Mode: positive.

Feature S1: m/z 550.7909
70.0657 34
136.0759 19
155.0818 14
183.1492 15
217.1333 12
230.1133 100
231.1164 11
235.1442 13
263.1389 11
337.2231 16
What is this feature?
No annotation. Elutes at 7.3 min.

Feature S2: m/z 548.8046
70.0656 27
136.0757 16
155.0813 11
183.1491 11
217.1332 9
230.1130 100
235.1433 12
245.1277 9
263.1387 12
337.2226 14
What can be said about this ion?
Unknown. Elutes at 7.3 min.

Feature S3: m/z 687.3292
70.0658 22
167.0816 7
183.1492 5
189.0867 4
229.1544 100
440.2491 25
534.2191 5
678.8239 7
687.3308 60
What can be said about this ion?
No confident match or formula. Elutes at 7.3 min.

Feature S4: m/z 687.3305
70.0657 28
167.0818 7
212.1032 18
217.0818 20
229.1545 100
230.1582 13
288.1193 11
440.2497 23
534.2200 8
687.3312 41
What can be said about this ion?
Unknown. Elutes at 7.4 min.

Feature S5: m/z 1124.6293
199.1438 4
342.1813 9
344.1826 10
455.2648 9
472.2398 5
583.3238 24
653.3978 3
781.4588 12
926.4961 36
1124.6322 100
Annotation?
Unassigned. Elutes at 7.6 min.

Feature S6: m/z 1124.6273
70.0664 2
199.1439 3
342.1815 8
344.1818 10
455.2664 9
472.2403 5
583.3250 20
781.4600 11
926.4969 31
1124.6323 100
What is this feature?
No confident match or formula. Elutes at 7.6 min.

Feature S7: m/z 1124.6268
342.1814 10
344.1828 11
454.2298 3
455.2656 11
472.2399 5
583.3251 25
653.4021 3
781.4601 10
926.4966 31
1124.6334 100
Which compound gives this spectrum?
Not annotated. Elutes at 7.7 min.

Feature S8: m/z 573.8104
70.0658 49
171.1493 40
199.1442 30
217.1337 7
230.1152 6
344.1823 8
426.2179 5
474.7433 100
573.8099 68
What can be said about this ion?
Not annotated. Elutes at 7.7 min.

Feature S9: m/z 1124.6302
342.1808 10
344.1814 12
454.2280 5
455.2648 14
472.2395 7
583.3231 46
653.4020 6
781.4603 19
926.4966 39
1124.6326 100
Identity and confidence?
No confident match or formula. Elutes at 7.7 min.

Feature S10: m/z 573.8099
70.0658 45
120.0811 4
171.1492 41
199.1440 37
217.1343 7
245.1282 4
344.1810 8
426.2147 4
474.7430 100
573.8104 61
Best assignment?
Unassigned. Elutes at 7.7 min.

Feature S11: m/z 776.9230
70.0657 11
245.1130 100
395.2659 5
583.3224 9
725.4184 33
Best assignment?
Not annotated. Elutes at 7.9 min.

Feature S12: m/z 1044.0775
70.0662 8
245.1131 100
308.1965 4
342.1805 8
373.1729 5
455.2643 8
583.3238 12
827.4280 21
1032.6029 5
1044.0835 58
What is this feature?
No annotation. Elutes at 8.6 min.

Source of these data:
MS platform: impact II
Study design: Bacteria isolated from Scleractinia corals were cultured on agar or in broth and extracted, either wet or lyophilized. Extracts were tested for activity against pathogenic Vibrio, relevant to Stony Coral Tissue Loss Disease. Media, solvent and LC-MS blanks are included.
This injection: medium: seawater medium B; run type: medium control
Project: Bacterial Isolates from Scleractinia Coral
